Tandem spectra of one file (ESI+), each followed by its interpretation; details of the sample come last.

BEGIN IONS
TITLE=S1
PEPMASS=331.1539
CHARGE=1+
151.076 100 C9H11O2+
137.060 53 C8H9O2+
189.091 35 C12H13O2+
227.107 32 C15H15O2+
287.128 31 C17H19O4+
255.102 30 C16H15O3+
163.076 25 C10H11O2+
285.112 20 C17H17O4+
195.081 19 C14H11O+
149.060 18 C9H9O2+
253.123 17 C17H17O2+
253.086 14 C16H13O3+
147.117 13 C11H15+
157.065 13 C11H9O+
91.054 12 C7H7+
105.070 11 C8H9+
81.070 9 C6H9+
119.050 9 C8H7O+
END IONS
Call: Composition C19H23O5+; not identified further. RT 3.0 min.

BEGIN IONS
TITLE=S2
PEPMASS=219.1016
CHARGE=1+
189.091 100 C12H13O2+
219.102 93 C13H15O3+ (precursor)
174.068 44 C11H10O2+•
201.091 35 C13H13O2+
131.086 26 C10H11+
159.081 26 C11H11O+
141.070 16 C11H9+
157.065 14 C11H9O+
129.070 13 C10H9+
169.065 12 C12H9O+
186.068 11 C12H10O2+•
175.076 11 C11H11O2+
173.133 9
191.106 8 C12H15O2+
158.073 8
159.117 6
190.094 6
145.102 5 C11H13+
END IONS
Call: Composition C13H15O3+; not identified further. RT 3.5 min.

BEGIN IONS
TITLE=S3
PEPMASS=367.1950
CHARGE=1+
367.196 100 C15H28N4NaO5+ (precursor)
254.111 84 C9H17N3NaO4+
155.043 36 C4H8N2NaO3+
70.065 12 C4H8N+
86.096 10 C5H12N+
84.081 8 C5H10N+
240.750 6
300.769 6
344.153 6
89.090 5
END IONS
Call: Likely formula C15H28N4O5 ([M+Na]+, ion C15H28N4NaO5+). RT 2.1 min.

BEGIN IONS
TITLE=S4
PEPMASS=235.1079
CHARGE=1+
235.109 100 C12H15N2O3+ (precursor)
217.098 71 C12H13N2O2+
191.082 58 C10H11N2O2+
147.092 14 C9H11N2+
189.103 13 C11H13N2O+
217.120 5
218.102 4
189.128 3
END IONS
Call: Composition C12H15N2O3+; not identified further. RT 2.9 min.

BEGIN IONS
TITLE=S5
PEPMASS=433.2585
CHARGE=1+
397.238 100 C25H33O4+
433.258 79 C25H37O6+ (precursor)
266.103 64
81.070 58 C6H9+
109.101 57 C8H13+
95.086 56 C7H11+
107.086 54 C8H11+
415.250 53 C25H35O5+
166.087 47
99.081 43 C6H11O+
119.086 43 C9H11+
123.080 42 C8H11O+
145.101 39 C11H13+
157.101 39 C12H13+
159.117 38 C12H15+
269.191 37 C19H25O+
173.133 36 C13H17+
135.080 34 C9H11O+
END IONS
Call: Composition C25H37O6+; not identified further. RT 3.9 min.
Possible structures for C25H36O6 [M+H]+ (probability): Erinacine E, CC(C)C1=C2C3CC=C4C(O)C5(O)COC6OC(C4C6(O)C5O)C3(C)CCC2(C)CC1 (0.10) | none of these (0.90)

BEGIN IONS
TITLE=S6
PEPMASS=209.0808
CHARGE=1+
177.055 100 C10H9O3+
55.018 81 C3H3O+
209.081 61 C11H13O4+ (precursor)
191.070 47 C11H11O3+
149.060 45 C9H9O2+
145.029 38 C9H5O2+
121.065 33 C8H9O+
84.960 31
191.107 26
103.054 19 C8H7+
131.049 18 C9H7O+
153.055 15 C8H9O3+
181.087 14
163.076 13
107.049 12 C7H7O+
91.054 11 C7H7+
93.070 10 C7H9+
173.097 10
END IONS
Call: Formula C11H12O4, ion [M+H]+. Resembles Sinapaldehyde (C(=O)C=Cc1cc(OC)c(O)c(OC)c1) but not peak for peak; possibly an isomer. Class: Benzenoids / Phenols. RT 3.2 min.

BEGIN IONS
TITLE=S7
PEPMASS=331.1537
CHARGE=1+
151.076 100 C9H11O2+
137.060 55 C8H9O2+
189.091 33 C12H13O2+
227.107 33 C15H15O2+
255.102 30 C16H15O3+
287.128 30 C17H19O4+
163.076 24 C10H11O2+
285.112 17 C17H17O4+
195.081 15 C14H11O+
253.122 15 C17H17O2+
149.060 14 C9H9O2+
119.049 12 C8H7O+
157.065 12 C11H9O+
253.086 11 C16H13O3+
223.076 10
91.054 9 C7H7+
313.143 9
161.060 8 C10H9O2+
END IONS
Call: Composition C19H23O5+; not identified further. RT 3.6 min.

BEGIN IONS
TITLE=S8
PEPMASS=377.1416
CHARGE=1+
331.137 100 C19H23O3S+
251.179 31 C19H23+
107.086 29 C8H11+
250.172 29 C19H22+•
235.148 29 C18H19+
249.164 16 C19H21+
193.101 16 C15H13+
155.085 13 C12H11+
195.117 13 C15H15+
211.043 13 C10H11O3S+
143.086 13 C11H11+
275.074 12 C15H15O3S+
221.133 12 C17H17+
332.140 11
157.101 11 C12H13+
133.101 10 C10H13+
109.101 10 C8H13+
81.070 10 C6H9+
END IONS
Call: Level 4: C20H25O5S+. RT 3.7 min.

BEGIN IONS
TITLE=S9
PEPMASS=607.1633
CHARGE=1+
445.111 100 C20H22NaO10+
607.163 26 C26H32NaO15+ (precursor)
413.086 15 C19H18NaO9+
70.066 7
186.125 7
72.081 5
214.119 5
151.040 4 C8H7O3+
446.116 4
END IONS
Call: Likely formula C26H32O15 ([M+Na]+, ion C26H32NaO15+). RT 3.7 min.
Possible structures for C26H32O15 [M+Na]+ (probability): COC(=O)C1=COC(OC2OC(CO)C(O)C(O)C2O)C2C(CO)C(O)C(OC(=O)C=Cc3ccc(O)c(O)c3)C12 (0.06) | COC(=O)C1=COC(OC2OC(OC)C(O)C(O)C2O)C2C(CO)C(O)C(OC(=O)C=Cc3ccc(O)c(O)c3)C12 (0.05) | none of these (0.89)

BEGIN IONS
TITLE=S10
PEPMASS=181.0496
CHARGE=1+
153.055 100 C8H9O3+
181.050 56 C9H9O4+ (precursor)
121.029 43 C7H5O2+
149.024 19 C8H5O3+
93.034 17 C6H5O+
167.034 17 C8H7O4+
65.039 8 C5H5+
139.039 7 C7H7O3+
79.054 5 C6H7+
97.065 5 C6H9O+
END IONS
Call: Composition C9H9O4+; not identified further. RT 2.3 min.

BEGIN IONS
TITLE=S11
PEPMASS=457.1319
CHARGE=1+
295.079 100 C12H16NaO7+
457.132 69 C18H26NaO12+ (precursor)
279.084 14 C12H16NaO6+
263.053 14 C11H12NaO6+
296.082 5
END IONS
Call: Likely formula C18H26O12 ([M+Na]+, ion C18H26NaO12+). RT 2.3 min.
Possible structures for C18H26O12 [M+Na]+ (probability): COC(=O)CC1C(C(=O)OC)=COC(OC2OC(CO)C(O)C(O)C2O)C1=CCO (0.40) | none of these (0.60)

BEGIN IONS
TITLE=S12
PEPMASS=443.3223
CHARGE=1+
86.097 100 C5H12N+
72.081 86 C4H10N+
185.165 62 C10H21N2O+
213.160 45 C11H21N2O2+
231.171 31 C11H23N2O3+
171.149 30 C9H19N2O+
199.145 29 C10H19N2O2+
245.186 20 C12H25N2O3+
120.081 12 C8H10N+
234.074 10
81.070 9 C6H9+
69.070 7 C5H9+
312.229 7 C16H30N3O3+
425.270 6
376.963 6
80.881 6
123.080 6 C8H11O+
109.100 6 C8H13+
END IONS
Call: Likely formula C22H42N4O5 ([M+H]+, ion C22H43N4O5+). Likely class: Polypeptides. RT 3.2 min.

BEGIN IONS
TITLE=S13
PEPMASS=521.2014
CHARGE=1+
131.049 100 C9H7O+
163.076 27 C10H11O2+
103.054 16 C8H7+
161.060 15 C10H9O2+
END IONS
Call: Composition C26H33O11+; not identified further. RT 2.5 min.

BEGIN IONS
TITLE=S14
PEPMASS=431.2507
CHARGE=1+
86.097 100 C5H12N+
143.118 11 C7H15N2O+
72.081 11 C4H10N+
242.150 8 C11H20N3O3+
129.103 7 C6H13N2O+
70.066 7 C4H8N+
171.113 6 C8H15N2O2+
295.153 6
261.146 6 C11H21N2O5+
101.071 6 C4H9N2O+
201.123 6 C9H17N2O3+
84.045 6 C4H6NO+
84.081 5 C5H10N+
342.399 5
193.875 5
71.016 5
265.981 5
124.039 5 C6H6NO2+
END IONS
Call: Likely formula C19H34N4O7 ([M+H]+, ion C19H35N4O7+). Likely class: Polypeptides. RT 2.5 min.

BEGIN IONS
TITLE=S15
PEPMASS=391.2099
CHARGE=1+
391.210 100 C20H32NaO6+ (precursor)
373.200 41 C20H30NaO5+
355.264 24
373.274 22
354.250 15
372.261 13
159.117 12 C12H15+
95.086 11 C7H11+
133.102 10 C10H13+
145.102 10 C11H13+
107.086 10 C8H11+
195.029 10 C9H7O5+
81.070 9 C6H9+
93.070 8 C7H9+
147.117 8 C11H15+
105.070 6 C8H9+
160.121 5
135.117 5 C10H15+
END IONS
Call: Likely formula C20H32O6 ([M+Na]+, ion C20H32NaO6+). RT 4.0 min.

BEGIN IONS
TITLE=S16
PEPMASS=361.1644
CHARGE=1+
181.086 100 C10H13O3+
167.071 71 C9H11O3+
189.091 65 C12H13O2+
361.163 33 C20H25O6+ (precursor)
343.154 31 C20H23O5+
161.060 28 C10H9O2+
151.076 24 C9H11O2+
157.065 23 C11H9O+
163.076 21 C10H11O2+
285.113 21 C17H17O4+
257.117 20 C16H17O3+
107.049 18 C7H7O+
317.138 17 C18H21O5+
225.091 16 C15H13O2+
95.086 9 C7H11+
315.123 9 C18H19O5+
283.097 8 C17H15O4+
161.096 8 C11H13O+
END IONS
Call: Composition C20H25O6+; not identified further. RT 3.5 min.

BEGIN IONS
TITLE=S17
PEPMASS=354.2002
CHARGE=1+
354.201 100 C15H29N3NaO5+ (precursor)
241.116 50 C9H18N2NaO4+
128.032 11 C3H7NNaO3+
86.097 4 C5H12N+
195.112 4 C8H16N2NaO2+
136.076 3 C8H10NO+
84.081 3 C5H10N+
324.192 3
70.066 3 C4H8N+
120.081 3 C8H10N+
129.102 3 C6H13N2O+
165.165 2
91.076 2 C4H11O2+
END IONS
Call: Likely formula C15H29N3O5 ([M+Na]+, ion C15H29N3NaO5+). RT 2.6 min.
Possible structures for C15H29N3O5 [M+Na]+ (probability): Ile-Ser-Ile, CCC(C)C(N)C(=O)NC(CO)C(=O)NC(C(=O)O)C(C)CC (0.12) | none of these (0.88)

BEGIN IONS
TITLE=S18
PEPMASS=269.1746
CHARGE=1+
269.173 100 C15H25O4+ (precursor)
233.154 74 C15H21O2+
191.143 32 C13H19O+
151.112 32 C10H15O+
179.107 32 C11H15O2+
173.133 32 C13H17+
205.159 30 C14H21O+
215.144 30 C15H19O+
133.101 28 C10H13+
175.112 28 C12H15O+
95.086 28 C7H11+
193.122 27 C12H17O2+
109.101 25 C8H13+
135.081 24 C9H11O+
145.102 23 C11H13+
93.070 22 C7H9+
81.070 21
187.149 21 C14H19+
END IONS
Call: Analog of artemisinin (CC1CCC2C(C)C(=O)OC3OC4(C)CCC1C32OO4); mass difference -13.9793, +H2 -O. Likely C15H24O4, observed as [M+H]+. The formula is firmer than the structure. RT 2.4 min.

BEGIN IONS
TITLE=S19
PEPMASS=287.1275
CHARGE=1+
227.107 100 C15H15O2+
255.102 72 C16H15O3+
195.081 53 C14H11O+
163.076 44 C10H11O2+
287.129 41 C17H19O4+ (precursor)
223.076 31 C15H11O2+
149.060 31 C9H9O2+
137.060 26 C8H9O2+
167.085 24 C13H11+
151.075 23 C9H11O2+
241.196 11
121.064 10 C8H9O+
228.110 10
165.091 10 C10H13O2+
212.084 9
135.080 9 C9H11O+
256.106 8
185.133 8 C14H17+
END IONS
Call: Composition C17H19O4+; not identified further. Likely class: Stilbenes. RT 3.6 min.

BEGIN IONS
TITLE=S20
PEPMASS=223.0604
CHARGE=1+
149.024 100 C8H5O3+
181.050 33 C9H9O4+
191.034 26 C10H7O4+
121.028 26 C7H5O2+
153.055 15 C8H9O3+
163.039 14 C9H7O3+
164.071 13
167.034 12 C8H7O4+
107.049 9 C7H7O+
223.060 8 C11H11O5+ (precursor)
111.044 8 C6H7O2+
135.044 6 C8H7O2+
END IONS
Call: Composition C11H11O5+; not identified further. RT 2.3 min.

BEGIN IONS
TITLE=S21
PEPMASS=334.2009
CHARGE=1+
334.202 100 C19H28NO4+ (precursor)
298.180 90 C19H24NO2+
316.192 31 C19H26NO3+
270.186 18 C18H24NO+
210.112 16 C11H16NO3+
252.176 16 C18H22N+
133.101 12 C10H13+
315.232 7
192.103 7 C11H14NO2+
81.070 6 C6H9+
227.167 6
145.101 6 C11H13+
131.085 6 C10H11+
144.081 6 C10H10N+
299.182 5
157.102 5 C12H13+
159.117 5 C12H15+
130.065 5 C9H8N+
END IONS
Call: Likely formula C19H27NO4 ([M+H]+, ion C19H28NO4+). RT 3.2 min.
Possible structures for C19H27NO4 [M+H]+ (probability): Drotebanol, COc1ccc2c(c1OC)C13CCN(C)C(C2)C1(O)CCC(O)C3 (0.31) | none of these (0.69)

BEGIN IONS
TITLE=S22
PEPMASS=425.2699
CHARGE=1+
425.270 100 C27H37O4+ (precursor)
379.263 89 C26H35O2+
95.086 41 C7H11+
107.086 35 C8H11+
109.101 34 C8H13+
81.070 32 C6H9+
157.102 30 C12H13+
145.102 29 C11H13+
267.174 28 C19H23O+
113.096 27 C7H13O+
131.086 14 C10H11+
119.086 14 C9H11+
67.055 13 C5H7+
93.070 13 C7H9+
209.132 13 C16H17+
169.102 12 C13H13+
105.070 12 C8H9+
121.101 12 C9H13+
END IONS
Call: Composition C27H37O4+; not identified further. RT 3.7 min.

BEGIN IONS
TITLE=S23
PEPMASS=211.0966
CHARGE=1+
119.049 100 C8H7O+
151.076 56 C9H11O2+
91.054 45 C7H7+
149.060 37 C9H9O2+
211.096 31 C11H15O4+ (precursor)
167.070 30 C9H11O3+
107.049 26 C7H7O+
121.065 23 C8H9O+
109.065 17 C7H9O+
147.044 17 C9H7O2+
105.070 16 C8H9+
179.070 14 C10H11O3+
134.036 14 C8H6O2+•
105.034 14 C7H5O+
133.065 11 C9H9O+
181.086 10 C10H13O3+
161.060 9 C10H9O2+
193.086 6 C11H13O3+
END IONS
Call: Composition C11H15O4+; not identified further. RT 2.0 min.

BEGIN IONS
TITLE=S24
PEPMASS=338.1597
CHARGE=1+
224.092 100 C11H14NO4+
338.160 50 C17H24NO6+ (precursor)
181.073 30 C9H11NO3+•
288.123 30 C16H18NO4+
206.082 28 C11H12NO3+
320.149 24 C17H22NO5+
306.134 20 C16H20NO5+
192.066 18 C10H10NO3+
260.128 18 C15H18NO3+
194.082 17 C10H12NO3+
164.071 15 C9H10NO2+
292.119 15 C15H18NO5+
81.070 15 C6H9+
180.066 9 C9H10NO3+
121.101 8 C9H13+
232.097 8 C13H14NO3+
159.117 8 C12H15+
93.070 8 C7H9+
END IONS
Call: Likely formula C17H23NO6 ([M+H]+, ion C17H24NO6+). RT 4.0 min.

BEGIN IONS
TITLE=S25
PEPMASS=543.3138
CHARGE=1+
200.139 100 C9H18N3O2+
86.097 73 C5H12N+
70.066 72 C4H8N+
228.135 61 C10H18N3O3+
203.103 56
72.081 11 C4H10N+
155.118 10 C8H15N2O+
215.138 10
278.780 10
148.930 9
357.124 9
110.071 8 C5H8N3+
55.972 7
65.932 7
56.909 6
END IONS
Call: Likely formula C24H42N6O8 ([M+H]+, ion C24H43N6O8+). Likely class: Polypeptides. RT 2.7 min.

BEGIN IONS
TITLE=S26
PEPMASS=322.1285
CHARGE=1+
322.129 100 C16H20NO6+ (precursor)
178.086 50 C10H12NO2+
101.060 43 C5H9O2+
55.055 33 C4H7+
204.138 27 C13H18NO+
222.150 23 C13H20NO2+
278.138 22 C15H20NO4+
83.049 15 C5H7O+
222.076 13 C11H12NO4+
304.118 9 C16H18NO5+
176.071 8 C10H10NO2+
196.097 8 C10H14NO3+
146.060 7 C9H8NO+
276.123 7 C15H18NO4+
164.071 6 C9H10NO2+
180.102 6 C10H14NO2+
59.050 5 C3H7O+
182.082 5 C9H12NO3+
END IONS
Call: Composition C16H20NO6+; not identified further. RT 2.8 min.

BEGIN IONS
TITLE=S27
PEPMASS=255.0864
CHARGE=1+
181.050 100 C9H9O4+
153.055 21 C8H9O3+
149.024 13 C8H5O3+
111.044 11 C6H7O2+
121.028 6 C7H5O2+
182.054 4
END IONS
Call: Likely formula C12H14O6 ([M+H]+, ion C12H15O6+). RT 2.3 min.

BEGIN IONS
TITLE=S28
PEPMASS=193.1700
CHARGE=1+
123.092 100 C7H11N2+
193.170 91 C12H21N2+ (precursor)
135.044 18
71.086 17 C5H11+
133.101 6 C10H13+
58.066 5 C3H8N+
147.064 4
END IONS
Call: Ion formula probably C12H21N2+. RT 2.3 min.

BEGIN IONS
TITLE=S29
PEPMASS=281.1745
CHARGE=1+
205.122 100 C13H17O2+
263.165 68 C16H23O3+
245.154 54 C16H21O2+
159.117 54 C12H15+
211.112 46 C15H15O+
199.148 44 C15H19+
217.159 28 C15H21O+
207.102 25 C12H15O3+
161.097 24 C11H13O+
223.133 19 C13H19O3+
208.097 19
95.086 18 C7H11+
169.101 9 C13H13+
157.102 9
93.070 8 C7H9+
203.106 8 C13H15O2+
187.111 8 C13H15O+
131.086 8 C10H11+
END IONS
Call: Likely formula C16H24O4 ([M+H]+, ion C16H25O4+). RT 2.8 min.
Possible structures for C16H24O4 [M+H]+ (probability): CC1CCCC=CC2CC(O)CC2C(O)C=CC(=O)O1 (0.11) | CC1CCC2C(C)C(=O)OC34CC23C1CCC(C)(O)O4 (0.11) | none of these (0.78)

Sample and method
Species: Rattus norvegicus
MS platform: Q Exactive
Preparation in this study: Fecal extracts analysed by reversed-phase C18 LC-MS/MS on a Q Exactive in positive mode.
Material: feces
Setting: normal light-dark cycle
Treatment: prebiotic diet
Title: ONR Primary - Rat - fecal
Repository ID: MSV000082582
